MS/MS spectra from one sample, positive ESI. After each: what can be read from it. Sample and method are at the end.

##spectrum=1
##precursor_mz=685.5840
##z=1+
(240.2317, 100.0) <C15H30NO+>
(241.2350, 24.1)
(343.2961, 44.3) <C19H39N2O3+>
(344.2961, 9.6) <C23H38NO+>
(365.2829, 4.2) <C26H37O+>
(685.5844, 15.1) <precursor>
Annotation: Ion formula C38H77N4O6+; adduct and structure open. (p = 0.97). RT = 4.7 min.
Ranked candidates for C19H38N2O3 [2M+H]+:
- Lauramidopropyl betaine, CCCCCCCCCCCC(=O)NCCC[N+](C)(C)CC(=O)[O-] 0.30
- something else 0.70

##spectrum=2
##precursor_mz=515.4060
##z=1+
(76.0387, 8.0) <C2H6NO2+>
(183.1730, 11.5) <C12H23O+>
(258.2060, 100.0) <C14H28NO3+>
(259.2110, 14.6)
Annotation: Ion formula C28H55N2O6+; adduct and structure open. Likely class: Carboxylic acids and derivatives. (p = 0.99). RT = 5.5 min

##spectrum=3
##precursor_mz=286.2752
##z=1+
(83.0866, 5.1) <C6H11+>
(85.0630, 7.1)
(95.0808, 7.2)
(191.1813, 8.2)
(203.8640, 6.2)
(207.1821, 6.1)
(225.1318, 4.3)
(235.2086, 9.6)
(237.2120, 4.8)
(238.2548, 17.6)
(239.2538, 11.2)
(249.1780, 6.3)
(250.1781, 4.7)
(250.2499, 6.9)
(251.2279, 7.6)
(252.2552, 4.3)
(267.0613, 5.2)
(268.2634, 100.0) <C17H34NO+>
(269.2751, 13.8)
(286.2774, 8.9)
Annotation: Ion C17H36NO2+, likely [M+H]+ of C17H35NO2; structure open. (p = 0.94). RT = 5.2 min

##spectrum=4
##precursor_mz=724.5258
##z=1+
(91.0576, 8.2)
(115.0744, 13.1) <C6H11O2+>
(117.0928, 9.3)
(121.0986, 11.6)
(133.0993, 9.1)
(168.0426, 7.0) <C4H11NO4P+>
(173.1142, 8.6)
(175.1337, 13.8) <C9H19O3+>
(177.1126, 5.6)
(201.1276, 5.6) <C14H17O+>
(233.1746, 9.7) <C12H25O4+>
(234.1769, 5.7)
(235.1313, 6.7) <C14H19O3+>
(247.1753, 5.8)
(266.2785, 6.5)
(279.2648, 13.6)
(291.2180, 18.5)
(361.2743, 100.0) <C23H37O3+>
(362.2781, 24.3)
(364.2670, 40.0)
(484.2776, 13.7)
(542.4882, 13.2)
(583.5157, 25.4)
(584.4989, 8.1)
(666.4833, 12.7) <C38H69NO6P+>
(722.5296, 7.8)
(722.6383, 6.0)
(724.5261, 45.5) <precursor>
Annotation: Ion formula C41H75NO7P+; adduct and structure open. (p = 0.99). RT = 8.3 min

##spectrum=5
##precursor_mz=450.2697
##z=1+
(97.0996, 9.7)
(126.1009, 6.8)
(133.1034, 8.2)
(171.0996, 12.6)
(189.1131, 22.3) <C9H17O4+>
(190.1194, 19.5)
(204.1342, 9.5)
(209.0843, 15.0) <C14H11NO+•>
(224.1296, 7.5) <C12H18NO3+>
(227.1295, 60.9) <C15H17NO+•>
(229.1342, 8.4)
(231.2419, 6.6)
(245.1391, 100.0) <C12H21O5+>
(246.1409, 23.5)
(264.1708, 9.3)
(329.1914, 8.6)
(332.9965, 8.0)
(351.1761, 10.6)
(359.2460, 8.0)
(360.8324, 8.2)
(363.1871, 8.8)
(397.2211, 16.4) <C21H33O7+>
(397.2979, 8.8)
(415.2318, 83.7) <C21H35O8+>
(416.2300, 33.4) <C20H34NO8+>
(429.1477, 8.0)
(433.2384, 13.5)
(448.3069, 7.8)
Annotation: Ion formula C21H40NO9+; adduct and structure open. Likely class: Glycerolipids. (p = 1.00). RT = 4.4 min

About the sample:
Organism: Homo sapiens
MS platform: maXis
Preparation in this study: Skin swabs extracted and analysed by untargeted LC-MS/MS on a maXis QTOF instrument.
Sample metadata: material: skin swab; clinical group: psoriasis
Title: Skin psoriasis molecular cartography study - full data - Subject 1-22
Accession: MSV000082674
